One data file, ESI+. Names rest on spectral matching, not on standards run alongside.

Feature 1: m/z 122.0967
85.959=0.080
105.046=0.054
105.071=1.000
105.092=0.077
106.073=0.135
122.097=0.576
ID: The ion is C8H12N+. Eluted at 0.9 min.
Assigned peaks: 105.071: C8H9+ (NH3 lost); 122.097: precursor

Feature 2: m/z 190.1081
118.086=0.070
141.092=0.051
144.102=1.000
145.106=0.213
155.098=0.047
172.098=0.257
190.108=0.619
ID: The ion is C8H16NO4+. Class: Carboxylic acids and derivatives. Eluted at 2.0 min.
Assigned peaks: 118.086: C5H12NO2+ (C3H4O2 lost); 144.102: C7H14NO2+ (CH2O2 lost); 172.098: C8H14NO3+ (H2O lost); 190.108: precursor

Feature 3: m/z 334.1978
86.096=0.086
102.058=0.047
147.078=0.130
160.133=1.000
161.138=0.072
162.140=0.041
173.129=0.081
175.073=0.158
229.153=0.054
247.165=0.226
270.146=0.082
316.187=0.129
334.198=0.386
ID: Ion C14H28N3O6+, likely [M+H]+ of C14H27N3O6; structure open. Class: Polypeptides. Eluted at 2.6 min.
Structure candidates for C14H27N3O6 [M+H]+, most likely first: CCOC(=O)C(CC(C)C)NC(=O)C(CO)NC(=O)C(N)CO (in silico) (0.12); not listed (0.88)
Assigned peaks: 86.096: C5H12N+; 147.078: C5H11N2O3+ (C9H17NO3 lost); 160.133: C8H18NO2+ (C6H10N2O4 lost); 173.129: C8H17N2O2+ (C6H11NO4 lost); 175.073: C6H11N2O4+ (C8H17NO2 lost); 229.153: C11H21N2O3+ (C3H7NO3 lost); 247.165: C11H23N2O4+ (C3H5NO2 lost); 270.146: C12H20N3O4+ (C2H8O2 lost); 316.187: C14H26N3O5+ (H2O lost); 334.198: precursor

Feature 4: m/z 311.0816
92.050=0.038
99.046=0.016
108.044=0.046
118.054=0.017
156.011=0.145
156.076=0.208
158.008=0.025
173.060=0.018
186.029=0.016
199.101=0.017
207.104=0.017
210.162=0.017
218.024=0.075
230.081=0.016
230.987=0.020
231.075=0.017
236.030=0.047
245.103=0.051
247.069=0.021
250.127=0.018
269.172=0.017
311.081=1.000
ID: Tentative: Sulfadimethoxine (C12H14N4O4S, [M+H]+), COc1cc(NS(=O)(=O)c2ccc(N)cc2)nc(OC)n1, or a close isomer. Belongs to Benzene and substituted derivatives. Eluted at 3.4 min.
Assigned peaks: 92.050: C6H6N+; 108.044: C6H6NO+; 156.011: C6H6NO2S+ (C6H9N3O2 lost); 156.076: C6H10N3O2+ (C6H5NO2S lost); 218.024: C6H8N3O4S+ (C6H7N lost); 245.103: C12H13N4O2+ (H2O2S lost); 311.081: precursor

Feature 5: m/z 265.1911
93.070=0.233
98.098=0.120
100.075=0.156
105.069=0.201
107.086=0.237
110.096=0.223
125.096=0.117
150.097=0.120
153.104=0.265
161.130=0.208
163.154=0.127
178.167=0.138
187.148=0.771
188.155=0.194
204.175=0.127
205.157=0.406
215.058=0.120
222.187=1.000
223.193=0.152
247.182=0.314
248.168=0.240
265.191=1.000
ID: Best ion formula, uncertain: C15H25N2O2+. Eluted at 3.9 min.
Assigned peaks: 93.070: C7H9+ (C8H16N2O2 lost); 98.098: C6H12N+ (C9H13NO2 lost); 100.075: C5H10NO+ (C10H15NO lost); 105.069: C8H9+ (C7H16N2O2 lost); 107.086: C8H11+ (C7H14N2O2 lost); 110.096: C7H12N+ (C8H13NO2 lost); 125.096: C8H13O+ (C7H12N2O lost); 153.104: C8H13N2O+ (C7H12O lost); 161.130: C7H17N2O2+ (C8H8 lost); 187.148: C14H19+ (CH6N2O2 lost); 204.175: C14H22N+ (CH3NO2 lost); 205.157: C14H21O+ (CH4N2O lost); 222.187: C14H24NO+ (HNCO lost); 247.182: C15H23N2O+ (H2O lost); 248.168: C15H22NO2+ (NH3 lost); 265.191: precursor

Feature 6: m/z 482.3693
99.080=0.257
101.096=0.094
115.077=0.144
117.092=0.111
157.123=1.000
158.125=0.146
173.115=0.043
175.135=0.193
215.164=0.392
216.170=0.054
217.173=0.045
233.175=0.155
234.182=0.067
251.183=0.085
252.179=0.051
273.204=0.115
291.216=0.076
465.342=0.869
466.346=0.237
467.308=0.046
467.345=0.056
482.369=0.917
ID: Ion C24H52NO8+, likely [M+NH4]+ of C24H48O8; structure open. Eluted at 5.3 min.
Structure candidates for C24H48O8 [M+NH4]+, most likely first: CCC(C)(C)C(=O)OCCCOCCCOCCCOCCCOCCCOCCCO (0.10); C=CCOCC(C)OCC(C)OCC(C)OCC(C)OCC(C)OCC(C)OCC(C)O (in silico) (0.09); not listed (0.81)
Assigned peaks: 99.080: C6H11O+; 101.096: C6H13O+; 115.077: C6H11O2+; 117.092: C6H13O2+; 157.123: C9H17O2+; 173.115: C9H17O3+; 175.135: C9H19O3+; 215.164: C12H23O3+; 233.175: C12H25O4+; 251.183: C12H27O5+; 252.179: C11H26NO5+; 291.216: C15H31O5+ (C9H21NO3 lost); 465.342: C24H49O8+ (NH3 lost); 482.369: precursor

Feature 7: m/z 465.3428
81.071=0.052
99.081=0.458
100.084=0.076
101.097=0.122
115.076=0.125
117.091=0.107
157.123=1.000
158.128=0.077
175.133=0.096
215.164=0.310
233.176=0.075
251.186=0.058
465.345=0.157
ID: The ion is C24H49O8+. Eluted at 5.4 min.
Assigned peaks: 81.071: C6H9+; 99.081: C6H11O+; 101.097: C6H13O+; 115.076: C6H11O2+; 117.091: C6H13O2+; 157.123: C9H17O2+; 175.133: C9H19O3+; 215.164: C12H23O3+; 233.176: C12H25O4+; 251.186: C12H27O5+; 465.345: precursor

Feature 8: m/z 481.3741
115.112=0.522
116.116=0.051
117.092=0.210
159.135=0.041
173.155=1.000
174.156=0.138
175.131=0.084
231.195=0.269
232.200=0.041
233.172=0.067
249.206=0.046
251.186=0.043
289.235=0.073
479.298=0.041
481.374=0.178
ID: The ion is C25H53O8+. Class: Organooxygen compounds. Eluted at 6.0 min.
Assigned peaks: 115.112: C7H15O+; 117.092: C6H13O2+; 173.155: C10H21O2+; 231.195: C13H27O3+; 233.172: C12H25O4+; 249.206: C13H29O4+; 251.186: C12H27O5+; 289.235: C16H33O4+ (C9H20O4 lost); 481.374: precursor

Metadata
Organism or sample type: Homo sapiens
MS platform: maXis
Method: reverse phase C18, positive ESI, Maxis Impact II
Material: skin swab, chest
Time: Week 7
Clinical group: healthy
Project: Lululemon clothes study
Accession: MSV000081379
